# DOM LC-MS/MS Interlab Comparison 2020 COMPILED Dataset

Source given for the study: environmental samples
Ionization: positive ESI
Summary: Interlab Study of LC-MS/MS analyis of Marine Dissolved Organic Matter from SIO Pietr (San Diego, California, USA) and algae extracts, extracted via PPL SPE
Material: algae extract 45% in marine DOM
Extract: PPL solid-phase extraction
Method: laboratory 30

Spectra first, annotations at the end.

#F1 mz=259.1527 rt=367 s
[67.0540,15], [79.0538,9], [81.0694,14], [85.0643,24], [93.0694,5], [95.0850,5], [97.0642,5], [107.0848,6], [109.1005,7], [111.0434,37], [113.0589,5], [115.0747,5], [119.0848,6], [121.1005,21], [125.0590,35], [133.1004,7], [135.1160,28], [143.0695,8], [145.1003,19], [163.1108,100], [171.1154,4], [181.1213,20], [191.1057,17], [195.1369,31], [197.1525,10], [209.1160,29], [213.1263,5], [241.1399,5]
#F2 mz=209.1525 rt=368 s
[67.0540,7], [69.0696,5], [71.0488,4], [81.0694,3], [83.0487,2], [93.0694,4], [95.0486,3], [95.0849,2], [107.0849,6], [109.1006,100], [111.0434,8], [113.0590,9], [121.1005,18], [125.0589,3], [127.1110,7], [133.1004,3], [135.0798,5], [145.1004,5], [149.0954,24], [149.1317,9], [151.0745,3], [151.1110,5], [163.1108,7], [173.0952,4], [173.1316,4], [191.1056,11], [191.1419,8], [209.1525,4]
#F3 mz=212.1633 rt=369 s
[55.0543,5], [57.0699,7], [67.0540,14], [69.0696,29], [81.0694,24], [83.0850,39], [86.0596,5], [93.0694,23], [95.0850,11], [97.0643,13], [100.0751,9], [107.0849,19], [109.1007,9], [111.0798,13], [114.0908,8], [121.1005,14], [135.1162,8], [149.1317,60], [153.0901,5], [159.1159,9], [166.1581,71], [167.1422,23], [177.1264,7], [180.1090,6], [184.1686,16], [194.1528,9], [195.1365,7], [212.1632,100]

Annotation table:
F1 (259.1527): Ion C13H23O5+, likely [M+H]+ of C13H22O5; structure open.
Peak formulas, by exact mass: m/z 67.0540 C5H7+; m/z 79.0538 C6H7+; m/z 81.0694 C6H9+; m/z 85.0643 C5H9O+; m/z 93.0694 C7H9+; m/z 95.0850 C7H11+; m/z 97.0642 C6H9O+; m/z 107.0848 C8H11+; m/z 109.1005 C8H13+; m/z 111.0434 C6H7O2+; m/z 113.0589 C6H9O2+; m/z 115.0747 C6H11O2+; m/z 119.0848 C9H11+; m/z 125.0590 C7H9O2+; m/z 133.1004 C10H13+; m/z 135.1160 C10H15+; m/z 143.0695 C7H11O3+; m/z 145.1003 C11H13+; m/z 163.1108 C11H15O+ (C2H8O4 lost); m/z 181.1213 C11H17O2+ (C2H6O3 lost); m/z 191.1057 C12H15O2+ (CH8O3 lost); m/z 195.1369 C12H19O2+ (CH2O2 + H2O lost); m/z 197.1525 C12H21O2+ (CH2O3 lost); m/z 209.1160 C12H17O3+ (CH6O2 lost)
F2 (209.1525): Ion formula C13H21O2+; adduct and structure open.
Peak formulas, by exact mass: m/z 67.0540 C5H7+; m/z 69.0696 C5H9+; m/z 71.0488 C4H7O+; m/z 107.0849 C8H11+; m/z 109.1006 C8H13+; m/z 111.0434 C6H7O2+ (C7H14 lost); m/z 113.0590 C6H9O2+ (C7H12 lost); m/z 127.1110 C8H15O+ (C5H6O lost); m/z 135.0798 C9H11O+ (C4H10O lost); m/z 145.1004 C11H13+ (C2H8O2 lost); m/z 149.0954 C10H13O+ (C3H8O lost); m/z 149.1317 C11H17+ (C2H4O2 lost); m/z 151.1110 C10H15O+ (C3H6O lost); m/z 163.1108 C11H15O+ (C2H6O lost); m/z 191.1419 C13H19O+ (H2O lost); m/z 209.1525 precursor
F3 (212.1633): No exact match. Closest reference: Dodecanedioic acid, O=C(O)CCCCCCCCCCC(=O)O ([M+H-H2O]+ 213.1485), shifted by -0.9840 (+HN -O). That gives C12H22NO2+. The link is tentative.
Peak formulas, by exact mass: m/z 55.0543 C4H7+; m/z 57.0699 C4H9+; m/z 67.0540 C5H7+; m/z 69.0696 C5H9+; m/z 81.0694 C6H9+; m/z 83.0850 C6H11+; m/z 93.0694 C7H9+; m/z 95.0850 C7H11+; m/z 97.0643 C6H9O+; m/z 107.0849 C8H11+; m/z 109.1007 C8H13+; m/z 111.0798 C7H11O+; m/z 114.0908 C6H12NO+ (C6H10O lost); m/z 135.1162 C10H15+ (C2H7NO2 lost); m/z 149.1317 C11H17+ (CH5NO2 lost); m/z 159.1159 C12H15+ (2 H2O + NH3 lost); m/z 166.1581 C11H20N+ (CH2O2 lost); m/z 167.1422 C11H19O+ (CH3NO lost); m/z 212.1632 precursor
